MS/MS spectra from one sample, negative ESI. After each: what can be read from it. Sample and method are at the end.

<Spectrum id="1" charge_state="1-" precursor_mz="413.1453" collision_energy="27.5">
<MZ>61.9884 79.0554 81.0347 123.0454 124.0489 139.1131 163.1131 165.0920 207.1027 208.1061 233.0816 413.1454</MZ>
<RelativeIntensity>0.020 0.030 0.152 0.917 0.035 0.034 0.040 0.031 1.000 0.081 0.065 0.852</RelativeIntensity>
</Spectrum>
Likely formula C19H26O10 ([M-H]-, ion C19H25O10-). Estimated probability 0.99.
Peaks: 81.0347: C5H5O-; 123.0454: C7H7O2-; 163.1131: C11H15O-; 207.1027: C12H15O3-; 233.0816: C13H13O4- (loss of C6H12O6); 413.1454: C19H25O10- (precursor)

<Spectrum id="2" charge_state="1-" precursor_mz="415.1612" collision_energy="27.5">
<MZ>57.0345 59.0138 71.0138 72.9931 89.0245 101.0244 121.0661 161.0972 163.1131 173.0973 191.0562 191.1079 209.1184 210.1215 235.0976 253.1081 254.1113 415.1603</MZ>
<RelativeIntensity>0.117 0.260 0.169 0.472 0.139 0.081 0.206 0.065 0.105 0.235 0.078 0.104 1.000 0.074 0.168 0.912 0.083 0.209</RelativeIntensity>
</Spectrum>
Likely formula C19H28O10 ([M-H]-, ion C19H27O10-). Estimated probability 0.99.
Peaks: 57.0345: C3H5O-; 59.0138: C2H3O2-; 71.0138: C3H3O2-; 72.9931: C2HO3-; 89.0245: C3H5O3-; 101.0244: C4H5O3-; 121.0661: C8H9O-; 161.0972: C11H13O-; 163.1131: C11H15O-; 173.0973: C12H13O-; 191.0562: C7H11O6-; 191.1079: C12H15O2-; 209.1184: C12H17O3-; 235.0976: C13H15O4- (loss of C6H12O6); 253.1081: C13H17O5- (loss of C6H10O5); 415.1603: C19H27O10- (precursor)

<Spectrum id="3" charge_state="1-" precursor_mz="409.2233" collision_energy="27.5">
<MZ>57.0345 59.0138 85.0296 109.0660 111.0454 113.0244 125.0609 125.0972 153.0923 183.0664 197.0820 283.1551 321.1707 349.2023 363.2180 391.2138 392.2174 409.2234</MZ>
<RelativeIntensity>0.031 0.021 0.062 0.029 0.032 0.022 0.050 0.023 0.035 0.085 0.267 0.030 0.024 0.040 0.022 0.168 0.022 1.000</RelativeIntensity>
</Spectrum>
The ion is C22H33O7-. Estimated probability 1.00.
Peaks: 57.0345: C3H5O-; 59.0138: C2H3O2-; 85.0296: C4H5O2-; 109.0660: C7H9O-; 111.0454: C6H7O2-; 113.0244: C5H5O3-; 125.0609: C7H9O2-; 125.0972: C8H13O-; 153.0923: C9H13O2-; 183.0664: C9H11O4-; 197.0820: C10H13O4-; 283.1551: C15H23O5- (loss of C7H10O2); 321.1707: C18H25O5- (loss of C4H8O2); 349.2023: C20H29O5- (loss of C2H4O2); 363.2180: C21H31O5- (loss of CH2O2); 391.2138: C22H31O6- (loss of H2O); 409.2234: C22H33O7- (precursor)

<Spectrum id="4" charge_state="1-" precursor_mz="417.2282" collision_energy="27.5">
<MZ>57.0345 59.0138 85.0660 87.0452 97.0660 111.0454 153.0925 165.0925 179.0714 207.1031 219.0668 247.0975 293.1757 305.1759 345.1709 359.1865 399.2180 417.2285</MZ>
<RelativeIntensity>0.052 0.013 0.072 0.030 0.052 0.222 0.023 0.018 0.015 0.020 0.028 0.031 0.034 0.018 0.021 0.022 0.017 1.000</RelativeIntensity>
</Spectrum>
Likely formula C24H34O6 ([M-H]-, ion C24H33O6-). Estimated probability 0.99.
Peaks: 57.0345: C3H5O-; 59.0138: C2H3O2-; 85.0660: C5H9O-; 87.0452: C4H7O2-; 97.0660: C6H9O-; 111.0454: C6H7O2-; 153.0925: C9H13O2-; 165.0925: C10H13O2-; 179.0714: C10H11O3-; 207.1031: C12H15O3-; 219.0668: C12H11O4- (loss of C12H22O2); 247.0975: C14H15O4- (loss of C10H18O2); 293.1757: C17H25O4- (loss of C7H8O2); 305.1759: C18H25O4- (loss of C6H8O2); 345.1709: C20H25O5- (loss of C4H8O); 359.1865: C21H27O5- (loss of C3H6O); 399.2180: C24H31O5- (loss of H2O); 417.2285: C24H33O6- (precursor)

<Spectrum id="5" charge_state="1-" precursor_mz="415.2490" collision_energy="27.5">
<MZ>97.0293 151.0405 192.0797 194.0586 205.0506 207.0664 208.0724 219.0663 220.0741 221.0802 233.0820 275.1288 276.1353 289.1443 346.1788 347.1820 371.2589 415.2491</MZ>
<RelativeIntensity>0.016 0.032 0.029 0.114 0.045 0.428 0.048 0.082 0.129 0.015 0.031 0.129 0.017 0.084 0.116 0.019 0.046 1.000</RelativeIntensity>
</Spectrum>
Likely formula C25H36O5 ([M-H]-, ion C25H35O5-). Estimated probability 0.99.
Peaks: 151.0405: C8H7O3-; 194.0586: C10H10O4-•; 205.0506: C11H9O4-; 207.0664: C11H11O4-; 219.0663: C12H11O4- (loss of C13H24O); 220.0741: C12H12O4-•; 233.0820: C13H13O4- (loss of C12H22O); 275.1288: C16H19O4- (loss of C9H16O); 289.1443: C17H21O4- (loss of C8H14O); 346.1788: C20H26O5-•; 371.2589: C24H35O3- (loss of CO2); 415.2491: C25H35O5- (precursor)

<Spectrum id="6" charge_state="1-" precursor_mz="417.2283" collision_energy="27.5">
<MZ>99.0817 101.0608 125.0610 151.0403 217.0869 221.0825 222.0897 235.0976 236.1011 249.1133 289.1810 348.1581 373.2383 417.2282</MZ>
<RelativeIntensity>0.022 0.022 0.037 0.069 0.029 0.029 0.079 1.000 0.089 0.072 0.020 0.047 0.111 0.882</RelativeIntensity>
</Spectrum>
Likely formula C24H34O6 ([M-H]-, ion C24H33O6-). Estimated probability 0.99.
Peaks: 151.0403: C8H7O3-; 235.0976: C13H15O4- (loss of C11H18O2); 249.1133: C14H17O4- (loss of C10H16O2); 373.2383: C23H33O4- (loss of CO2); 417.2282: C24H33O6- (precursor)

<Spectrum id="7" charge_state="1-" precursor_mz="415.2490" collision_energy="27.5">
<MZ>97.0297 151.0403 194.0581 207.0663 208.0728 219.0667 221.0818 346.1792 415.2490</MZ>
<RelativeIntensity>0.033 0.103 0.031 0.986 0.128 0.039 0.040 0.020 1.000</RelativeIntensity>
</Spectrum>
Likely formula C25H36O5 ([M-H]-, ion C25H35O5-). Estimated probability 0.99.
Peaks: 151.0403: C8H7O3-; 207.0663: C11H11O4-; 221.0818: C12H13O4- (loss of C13H22O); 415.2490: C25H35O5- (precursor)

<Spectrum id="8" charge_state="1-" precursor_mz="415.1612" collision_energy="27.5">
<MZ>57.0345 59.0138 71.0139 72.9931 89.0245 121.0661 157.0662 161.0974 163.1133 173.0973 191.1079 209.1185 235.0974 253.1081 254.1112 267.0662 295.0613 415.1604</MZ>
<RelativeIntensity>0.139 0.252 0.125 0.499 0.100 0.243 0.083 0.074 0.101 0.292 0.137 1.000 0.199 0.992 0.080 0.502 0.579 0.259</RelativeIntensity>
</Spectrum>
Likely formula C19H28O10 ([M-H]-, ion C19H27O10-). Estimated probability 0.99.
Peaks: 57.0345: C3H5O-; 59.0138: C2H3O2-; 71.0139: C3H3O2-; 72.9931: C2HO3-; 89.0245: C3H5O3-; 121.0661: C8H9O-; 157.0662: C11H9O-; 161.0974: C11H13O-; 163.1133: C11H15O-; 173.0973: C12H13O-; 191.1079: C12H15O2-; 209.1185: C12H17O3-; 235.0974: C13H15O4- (loss of C6H12O6); 253.1081: C13H17O5- (loss of C6H10O5); 267.0662: C16H11O4- (loss of C3H16O6); 415.1604: C19H27O10- (precursor)

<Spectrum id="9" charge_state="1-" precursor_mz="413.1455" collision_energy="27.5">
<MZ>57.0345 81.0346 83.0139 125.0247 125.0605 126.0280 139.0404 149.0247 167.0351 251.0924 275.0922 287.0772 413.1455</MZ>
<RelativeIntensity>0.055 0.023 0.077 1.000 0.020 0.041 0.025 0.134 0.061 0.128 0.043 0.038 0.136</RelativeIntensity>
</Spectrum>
Likely formula C19H26O10 ([M-H]-, ion C19H25O10-). Estimated probability 0.99.
Peaks: 57.0345: C3H5O-; 83.0139: C4H3O2-; 125.0247: C6H5O3-; 149.0247: C8H5O3-; 167.0351: C8H7O4-; 251.0924: C13H15O5- (loss of C6H10O5); 275.0922: C15H15O5- (loss of C4H10O5); 413.1455: C19H25O10- (precursor)

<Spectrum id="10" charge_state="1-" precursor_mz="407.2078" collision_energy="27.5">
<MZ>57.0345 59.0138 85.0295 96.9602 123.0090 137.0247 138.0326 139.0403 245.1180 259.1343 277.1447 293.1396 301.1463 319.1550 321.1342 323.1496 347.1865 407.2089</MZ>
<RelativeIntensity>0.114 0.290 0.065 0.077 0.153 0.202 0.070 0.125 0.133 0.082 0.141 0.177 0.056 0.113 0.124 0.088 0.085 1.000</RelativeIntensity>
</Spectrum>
The ion is C22H31O7-. Estimated probability 0.99.
Peaks: 57.0345: C3H5O-; 59.0138: C2H3O2-; 85.0295: C4H5O2-; 137.0247: C7H5O3-; 138.0326: C7H6O3-•; 139.0403: C7H7O3-; 245.1180: C15H17O3- (loss of C7H14O4); 259.1343: C16H19O3- (loss of C6H12O4); 277.1447: C16H21O4- (loss of C6H10O3); 293.1396: C16H21O5- (loss of C6H10O2); 319.1550: C18H23O5- (loss of C4H8O2); 321.1342: C17H21O6- (loss of C5H10O); 323.1496: C17H23O6- (loss of C5H8O); 347.1865: C20H27O5- (loss of C2H4O2); 407.2089: C22H31O7- (precursor)

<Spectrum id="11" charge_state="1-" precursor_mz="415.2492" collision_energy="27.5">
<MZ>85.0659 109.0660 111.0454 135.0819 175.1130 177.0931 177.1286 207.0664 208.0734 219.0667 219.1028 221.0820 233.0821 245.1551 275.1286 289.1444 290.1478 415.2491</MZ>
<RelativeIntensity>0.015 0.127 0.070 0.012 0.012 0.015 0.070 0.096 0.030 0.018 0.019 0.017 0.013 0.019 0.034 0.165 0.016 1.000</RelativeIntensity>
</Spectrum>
Likely formula C25H36O5 ([M-H]-, ion C25H35O5-). Estimated probability 0.99.
Peaks: 85.0659: C5H9O-; 109.0660: C7H9O-; 111.0454: C6H7O2-; 135.0819: C9H11O-; 175.1130: C12H15O-; 177.0931: C11H13O2-; 177.1286: C12H17O-; 207.0664: C11H11O4-; 208.0734: C11H12O4-•; 219.0667: C12H11O4- (loss of C13H24O); 219.1028: C13H15O3- (loss of C12H20O2); 221.0820: C12H13O4- (loss of C13H22O); 233.0821: C13H13O4- (loss of C12H22O); 245.1551: C16H21O2- (loss of C9H14O3); 275.1286: C16H19O4- (loss of C9H16O); 289.1444: C17H21O4- (loss of C8H14O); 415.2491: C25H35O5- (precursor)
Candidates for C25H36O5 [M-H]-, with the chance of each: CC(C)=CCC12CC3C(CC(C(C)(C)O)C3(C)C)(C(=O)C(C(=O)C(C)C)C1=O)C2=O 8%; Colupox a, CC(C)=CCC1(CC=C(C)C)C(=O)C(C(=O)C(C)C)=C2OC(C(C)(C)O)CC2=C1O 7%; other 85%

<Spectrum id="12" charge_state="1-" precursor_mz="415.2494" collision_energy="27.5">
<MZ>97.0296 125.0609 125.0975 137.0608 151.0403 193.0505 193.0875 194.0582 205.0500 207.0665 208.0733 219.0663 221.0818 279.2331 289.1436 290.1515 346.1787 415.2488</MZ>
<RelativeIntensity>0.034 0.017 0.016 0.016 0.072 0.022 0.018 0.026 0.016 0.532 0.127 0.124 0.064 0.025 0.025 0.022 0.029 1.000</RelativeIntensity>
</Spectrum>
Likely formula C25H36O5 ([M-H]-, ion C25H35O5-). Estimated probability 0.96.
Peaks: 97.0296: C5H5O2-; 151.0403: C8H7O3-; 193.0505: C10H9O4-; 207.0665: C11H11O4-; 219.0663: C12H11O4- (loss of C13H24O); 221.0818: C12H13O4- (loss of C13H22O); 279.2331: C18H31O2- (loss of C7H4O3); 415.2488: C25H35O5- (precursor)

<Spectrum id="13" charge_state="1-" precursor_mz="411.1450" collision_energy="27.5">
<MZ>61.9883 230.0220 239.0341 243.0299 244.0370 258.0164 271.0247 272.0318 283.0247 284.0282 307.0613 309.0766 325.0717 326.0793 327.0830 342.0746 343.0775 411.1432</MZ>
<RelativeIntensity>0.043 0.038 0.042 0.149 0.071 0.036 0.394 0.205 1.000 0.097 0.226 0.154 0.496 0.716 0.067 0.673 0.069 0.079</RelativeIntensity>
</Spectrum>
Likely formula C23H24O7 ([M-H]-, ion C23H23O7-). Estimated probability 1.00.
Peaks: 243.0299: C13H7O5- (loss of C10H16O2); 272.0318: C14H8O6-•; 307.0613: C18H11O5- (loss of C5H12O2); 309.0766: C18H13O5- (loss of C5H10O2); 325.0717: C18H13O6- (loss of C5H10O); 326.0793: C18H14O6-•; 342.0746: C18H14O7-•; 411.1432: C23H23O7- (precursor)

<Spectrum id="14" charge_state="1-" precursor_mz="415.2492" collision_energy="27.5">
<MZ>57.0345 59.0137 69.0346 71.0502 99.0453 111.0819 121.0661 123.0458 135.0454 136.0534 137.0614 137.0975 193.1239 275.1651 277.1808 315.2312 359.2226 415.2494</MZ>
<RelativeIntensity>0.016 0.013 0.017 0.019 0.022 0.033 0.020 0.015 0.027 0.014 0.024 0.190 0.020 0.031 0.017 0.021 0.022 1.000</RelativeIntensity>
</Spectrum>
Likely formula C25H36O5 ([M-H]-, ion C25H35O5-). Estimated probability 0.98.
Peaks: 57.0345: C3H5O-; 59.0137: C2H3O2-; 69.0346: C4H5O-; 71.0502: C4H7O-; 99.0453: C5H7O2-; 111.0819: C7H11O-; 121.0661: C8H9O-; 123.0458: C7H7O2-; 135.0454: C8H7O2-; 137.0614: C8H9O2-; 137.0975: C9H13O-; 193.1239: C12H17O2-; 275.1651: C17H23O3- (loss of C8H12O2); 277.1808: C17H25O3- (loss of C8H10O2); 359.2226: C22H31O4- (loss of C3H4O); 415.2494: C25H35O5- (precursor)

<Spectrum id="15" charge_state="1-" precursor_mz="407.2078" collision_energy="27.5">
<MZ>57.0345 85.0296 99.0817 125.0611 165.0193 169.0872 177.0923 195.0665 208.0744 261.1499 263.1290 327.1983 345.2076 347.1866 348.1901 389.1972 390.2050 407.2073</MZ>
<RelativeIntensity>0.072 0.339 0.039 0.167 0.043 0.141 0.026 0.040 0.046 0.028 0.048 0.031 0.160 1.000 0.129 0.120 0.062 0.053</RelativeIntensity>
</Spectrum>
The ion is C22H31O7-. Estimated probability 1.00.
Peaks: 57.0345: C3H5O-; 85.0296: C4H5O2-; 125.0611: C7H9O2-; 165.0193: C8H5O4-; 169.0872: C9H13O3-; 195.0665: C10H11O4-; 263.1290: C15H19O4- (loss of C7H12O3); 345.2076: C21H29O4- (loss of CH2O3); 347.1866: C20H27O5- (loss of C2H4O2); 389.1972: C22H29O6- (loss of H2O); 407.2073: C22H31O7- (precursor)

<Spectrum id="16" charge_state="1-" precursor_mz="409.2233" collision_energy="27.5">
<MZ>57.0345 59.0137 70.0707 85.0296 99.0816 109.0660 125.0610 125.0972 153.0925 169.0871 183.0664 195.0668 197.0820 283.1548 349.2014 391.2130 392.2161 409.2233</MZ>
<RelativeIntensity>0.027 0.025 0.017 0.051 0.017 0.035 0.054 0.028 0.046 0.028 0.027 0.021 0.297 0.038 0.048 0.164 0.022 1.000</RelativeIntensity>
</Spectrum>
The ion is C22H33O7-. Estimated probability 1.00.
Peaks: 57.0345: C3H5O-; 59.0137: C2H3O2-; 85.0296: C4H5O2-; 99.0816: C6H11O-; 109.0660: C7H9O-; 125.0610: C7H9O2-; 125.0972: C8H13O-; 153.0925: C9H13O2-; 169.0871: C9H13O3-; 183.0664: C9H11O4-; 195.0668: C10H11O4-; 197.0820: C10H13O4-; 283.1548: C15H23O5- (loss of C7H10O2); 349.2014: C20H29O5- (loss of C2H4O2); 391.2130: C22H31O6- (loss of H2O); 409.2233: C22H33O7- (precursor)

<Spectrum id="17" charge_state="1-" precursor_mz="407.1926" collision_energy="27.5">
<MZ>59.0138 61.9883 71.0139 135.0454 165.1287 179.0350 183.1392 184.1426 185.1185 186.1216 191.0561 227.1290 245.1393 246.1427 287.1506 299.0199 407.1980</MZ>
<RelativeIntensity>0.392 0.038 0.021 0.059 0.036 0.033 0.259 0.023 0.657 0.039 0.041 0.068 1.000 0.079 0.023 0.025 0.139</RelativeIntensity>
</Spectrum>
Likely formula C18H32O10 ([M-H]-, ion C18H31O10-). Estimated probability 0.98.
Peaks: 59.0138: C2H3O2-; 135.0454: C8H7O2-; 183.1392: C11H19O2-; 185.1185: C10H17O3-; 191.0561: C7H11O6-; 227.1290: C12H19O4- (loss of C6H12O6); 245.1393: C12H21O5- (loss of C6H10O5)

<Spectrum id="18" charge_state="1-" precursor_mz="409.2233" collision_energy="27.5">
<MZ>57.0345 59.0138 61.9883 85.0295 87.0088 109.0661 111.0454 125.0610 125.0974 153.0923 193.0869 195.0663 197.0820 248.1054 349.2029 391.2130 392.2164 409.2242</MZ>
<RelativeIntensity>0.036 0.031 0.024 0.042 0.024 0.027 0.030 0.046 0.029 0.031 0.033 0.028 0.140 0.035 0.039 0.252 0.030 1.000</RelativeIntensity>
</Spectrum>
The ion is C22H33O7-. Estimated probability 1.00.
Peaks: 57.0345: C3H5O-; 59.0138: C2H3O2-; 85.0295: C4H5O2-; 87.0088: C3H3O3-; 109.0661: C7H9O-; 111.0454: C6H7O2-; 125.0610: C7H9O2-; 125.0974: C8H13O-; 153.0923: C9H13O2-; 193.0869: C11H13O3-; 195.0663: C10H11O4-; 197.0820: C10H13O4-; 248.1054: C14H16O4-•; 349.2029: C20H29O5- (loss of C2H4O2); 391.2130: C22H31O6- (loss of H2O); 409.2242: C22H33O7- (precursor)

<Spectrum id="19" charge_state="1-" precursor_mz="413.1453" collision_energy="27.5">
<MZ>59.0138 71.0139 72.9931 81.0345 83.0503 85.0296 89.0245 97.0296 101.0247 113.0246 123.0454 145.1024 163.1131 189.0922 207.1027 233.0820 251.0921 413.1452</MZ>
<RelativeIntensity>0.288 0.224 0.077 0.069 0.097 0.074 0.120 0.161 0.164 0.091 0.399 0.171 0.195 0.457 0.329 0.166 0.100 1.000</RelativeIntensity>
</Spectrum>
The ion is C19H25O10-. Estimated probability 0.98.
Peaks: 59.0138: C2H3O2-; 71.0139: C3H3O2-; 72.9931: C2HO3-; 81.0345: C5H5O-; 83.0503: C5H7O-; 85.0296: C4H5O2-; 89.0245: C3H5O3-; 97.0296: C5H5O2-; 101.0247: C4H5O3-; 113.0246: C5H5O3-; 123.0454: C7H7O2-; 145.1024: C11H13-; 163.1131: C11H15O-; 189.0922: C12H13O2-; 207.1027: C12H15O3-; 233.0820: C13H13O4- (loss of C6H12O6); 251.0921: C13H15O5- (loss of C6H10O5); 413.1452: C19H25O10- (precursor)

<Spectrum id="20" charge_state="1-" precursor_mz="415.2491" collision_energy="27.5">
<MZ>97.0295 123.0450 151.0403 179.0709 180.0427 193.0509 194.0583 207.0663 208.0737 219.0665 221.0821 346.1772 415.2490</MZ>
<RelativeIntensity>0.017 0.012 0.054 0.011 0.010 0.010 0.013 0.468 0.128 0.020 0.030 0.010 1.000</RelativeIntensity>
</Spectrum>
Likely formula C25H36O5 ([M-H]-, ion C25H35O5-). Class: Prenol lipids. Estimated probability 0.99.
Peaks: 151.0403: C8H7O3-; 207.0663: C11H11O4-; 208.0737: C11H12O4-•; 219.0665: C12H11O4- (loss of C13H24O); 221.0821: C12H13O4- (loss of C13H22O); 415.2490: C25H35O5- (precursor)

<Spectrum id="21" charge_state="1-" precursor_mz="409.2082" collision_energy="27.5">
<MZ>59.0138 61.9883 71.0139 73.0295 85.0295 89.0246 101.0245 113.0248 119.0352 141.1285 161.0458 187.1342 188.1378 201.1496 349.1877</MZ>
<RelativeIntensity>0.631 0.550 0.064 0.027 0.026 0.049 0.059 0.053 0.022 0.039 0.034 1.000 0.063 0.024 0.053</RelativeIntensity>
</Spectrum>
The ion is C18H33O10-. Estimated probability 0.93.
Peaks: 59.0138: C2H3O2-; 71.0139: C3H3O2-; 89.0246: C3H5O3-; 101.0245: C4H5O3-; 113.0248: C5H5O3-; 187.1342: C10H19O3-; 349.1877: C16H29O8- (loss of C2H4O2)

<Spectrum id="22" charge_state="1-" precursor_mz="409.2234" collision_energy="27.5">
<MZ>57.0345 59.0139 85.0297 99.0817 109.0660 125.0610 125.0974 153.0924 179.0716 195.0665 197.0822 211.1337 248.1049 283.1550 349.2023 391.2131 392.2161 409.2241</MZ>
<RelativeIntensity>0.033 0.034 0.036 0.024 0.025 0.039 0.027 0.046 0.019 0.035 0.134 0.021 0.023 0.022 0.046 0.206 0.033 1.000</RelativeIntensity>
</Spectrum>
The ion is C22H33O7-. Estimated probability 1.00.
Peaks: 57.0345: C3H5O-; 59.0139: C2H3O2-; 85.0297: C4H5O2-; 99.0817: C6H11O-; 109.0660: C7H9O-; 125.0610: C7H9O2-; 125.0974: C8H13O-; 153.0924: C9H13O2-; 179.0716: C10H11O3-; 195.0665: C10H11O4-; 197.0822: C10H13O4-; 211.1337: C12H19O3- (loss of C10H14O4); 248.1049: C14H16O4-•; 283.1550: C15H23O5- (loss of C7H10O2); 349.2023: C20H29O5- (loss of C2H4O2); 391.2131: C22H31O6- (loss of H2O); 409.2241: C22H33O7- (precursor)

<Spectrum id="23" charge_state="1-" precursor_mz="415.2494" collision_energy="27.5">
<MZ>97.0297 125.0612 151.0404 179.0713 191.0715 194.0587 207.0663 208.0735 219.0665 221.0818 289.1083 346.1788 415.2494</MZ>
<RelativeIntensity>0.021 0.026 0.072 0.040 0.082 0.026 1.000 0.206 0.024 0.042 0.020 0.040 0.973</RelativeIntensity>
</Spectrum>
Likely formula C25H36O5 ([M-H]-, ion C25H35O5-). Class: Prenol lipids. Estimated probability 0.98.
Peaks: 151.0404: C8H7O3-; 179.0713: C10H11O3-; 191.0715: C11H11O3-; 207.0663: C11H11O4-; 208.0735: C11H12O4-•; 221.0818: C12H13O4- (loss of C13H22O); 415.2494: C25H35O5- (precursor)

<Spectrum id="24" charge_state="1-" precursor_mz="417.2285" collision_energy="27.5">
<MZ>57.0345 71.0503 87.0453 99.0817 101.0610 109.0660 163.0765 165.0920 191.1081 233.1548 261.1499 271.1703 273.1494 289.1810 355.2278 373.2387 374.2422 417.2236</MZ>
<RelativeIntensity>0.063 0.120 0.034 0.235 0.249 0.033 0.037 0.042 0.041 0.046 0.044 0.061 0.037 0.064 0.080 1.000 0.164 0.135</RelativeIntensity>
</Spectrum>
Likely formula C24H34O6 ([M-H]-, ion C24H33O6-). Estimated probability 0.99.
Peaks: 57.0345: C3H5O-; 71.0503: C4H7O-; 99.0817: C6H11O-; 101.0610: C5H9O2-; 165.0920: C10H13O2-; 191.1081: C12H15O2-; 233.1548: C15H21O2- (loss of C9H12O4); 261.1499: C16H21O3- (loss of C8H12O3); 271.1703: C18H23O2- (loss of C6H10O4); 289.1810: C18H25O3- (loss of C6H8O3); 355.2278: C23H31O3- (loss of CH2O3); 373.2387: C23H33O4- (loss of CO2)

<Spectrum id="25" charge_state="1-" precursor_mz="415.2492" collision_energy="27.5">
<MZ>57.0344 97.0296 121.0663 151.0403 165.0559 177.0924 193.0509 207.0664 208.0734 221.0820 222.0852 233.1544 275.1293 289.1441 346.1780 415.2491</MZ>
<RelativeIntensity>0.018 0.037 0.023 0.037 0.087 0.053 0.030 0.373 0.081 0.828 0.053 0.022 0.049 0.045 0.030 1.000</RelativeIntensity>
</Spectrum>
Best ion formula, uncertain: C25H35O5-. Estimated probability 0.86.
Peaks: 97.0296: C5H5O2-; 151.0403: C8H7O3-; 165.0559: C9H9O3-; 177.0924: C11H13O2-; 207.0664: C11H11O4-; 221.0820: C12H13O4- (loss of C13H22O); 275.1293: C16H19O4- (loss of C9H16O); 289.1441: C17H21O4- (loss of C8H14O); 415.2491: C25H35O5- (precursor)

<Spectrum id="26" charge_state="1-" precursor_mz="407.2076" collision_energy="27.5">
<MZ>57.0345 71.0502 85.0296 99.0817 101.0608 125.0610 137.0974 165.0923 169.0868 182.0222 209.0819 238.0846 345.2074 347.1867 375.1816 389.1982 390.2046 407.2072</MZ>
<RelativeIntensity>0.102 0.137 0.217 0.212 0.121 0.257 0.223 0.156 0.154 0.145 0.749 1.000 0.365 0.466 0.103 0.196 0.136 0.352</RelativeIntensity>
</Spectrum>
The ion is C22H31O7-. Estimated probability 0.98.
Peaks: 57.0345: C3H5O-; 71.0502: C4H7O-; 85.0296: C4H5O2-; 99.0817: C6H11O-; 101.0608: C5H9O2-; 125.0610: C7H9O2-; 137.0974: C9H13O-; 165.0923: C10H13O2-; 169.0868: C9H13O3-; 182.0222: C8H6O5-•; 209.0819: C11H13O4- (loss of C11H18O3); 238.0846: C12H14O5-•; 345.2074: C21H29O4- (loss of CH2O3); 347.1867: C20H27O5- (loss of C2H4O2); 375.1816: C21H27O6- (loss of CH4O); 389.1982: C22H29O6- (loss of H2O); 390.2046: C22H30O6-•; 407.2072: C22H31O7- (precursor)

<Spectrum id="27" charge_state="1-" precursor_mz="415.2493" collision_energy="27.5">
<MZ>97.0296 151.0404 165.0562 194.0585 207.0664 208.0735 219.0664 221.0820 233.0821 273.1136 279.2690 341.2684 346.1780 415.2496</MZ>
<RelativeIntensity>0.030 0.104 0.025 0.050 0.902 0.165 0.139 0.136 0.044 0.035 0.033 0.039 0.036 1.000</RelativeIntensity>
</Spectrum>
Likely formula C25H36O5 ([M-H]-, ion C25H35O5-). Estimated probability 0.97.
Peaks: 151.0404: C8H7O3-; 207.0664: C11H11O4-; 208.0735: C11H12O4-•; 219.0664: C12H11O4- (loss of C13H24O); 221.0820: C12H13O4- (loss of C13H22O); 233.0821: C13H13O4- (loss of C12H22O); 415.2496: C25H35O5- (precursor)

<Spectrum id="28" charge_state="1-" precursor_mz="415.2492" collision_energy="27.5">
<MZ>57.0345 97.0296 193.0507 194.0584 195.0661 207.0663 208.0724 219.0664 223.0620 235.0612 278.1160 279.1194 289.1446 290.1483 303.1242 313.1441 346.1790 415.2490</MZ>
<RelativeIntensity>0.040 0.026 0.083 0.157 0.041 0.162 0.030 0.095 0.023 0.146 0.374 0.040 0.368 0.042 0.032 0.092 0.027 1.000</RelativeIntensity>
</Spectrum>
Best ion formula, uncertain: C25H35O5-. Estimated probability 0.80.
Peaks: 57.0345: C3H5O-; 97.0296: C5H5O2-; 193.0507: C10H9O4-; 194.0584: C10H10O4-•; 195.0661: C10H11O4-; 207.0663: C11H11O4-; 219.0664: C12H11O4- (loss of C13H24O); 223.0620: C11H11O5- (loss of C14H24); 235.0612: C12H11O5- (loss of C13H24); 278.1160: C15H18O5-•; 289.1446: C17H21O4- (loss of C8H14O); 303.1242: C17H19O5- (loss of C8H16); 313.1441: C19H21O4- (loss of C6H14O); 415.2490: C25H35O5- (precursor)
Candidates for C25H36O5 [M-H]-, with the chance of each: (3-heptyl-7-methyl-6,8-dioxoisochromen-7-yl) octanoate, CCCCCCCC(=O)OC1(C)C(=O)C=C2C=C(CCCCCCC)OC=C2C1=O 14%; other 86%

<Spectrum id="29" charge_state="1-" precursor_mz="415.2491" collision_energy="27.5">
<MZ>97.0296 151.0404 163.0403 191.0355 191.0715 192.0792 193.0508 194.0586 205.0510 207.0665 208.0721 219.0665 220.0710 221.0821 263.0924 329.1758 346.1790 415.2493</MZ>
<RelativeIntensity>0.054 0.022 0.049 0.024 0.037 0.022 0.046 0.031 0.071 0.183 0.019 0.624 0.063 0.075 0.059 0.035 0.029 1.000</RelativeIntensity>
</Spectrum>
Likely formula C25H36O5 ([M-H]-, ion C25H35O5-). Estimated probability 0.99.
Peaks: 97.0296: C5H5O2-; 163.0403: C9H7O3-; 191.0715: C11H11O3-; 193.0508: C10H9O4-; 205.0510: C11H9O4-; 207.0665: C11H11O4-; 219.0665: C12H11O4- (loss of C13H24O); 221.0821: C12H13O4- (loss of C13H22O); 263.0924: C14H15O5- (loss of C11H20); 329.1758: C20H25O4- (loss of C5H10O); 415.2493: C25H35O5- (precursor)

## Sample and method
Species named by the depositors: Hypericum longistylum
Acquired on: Q Exactive
Data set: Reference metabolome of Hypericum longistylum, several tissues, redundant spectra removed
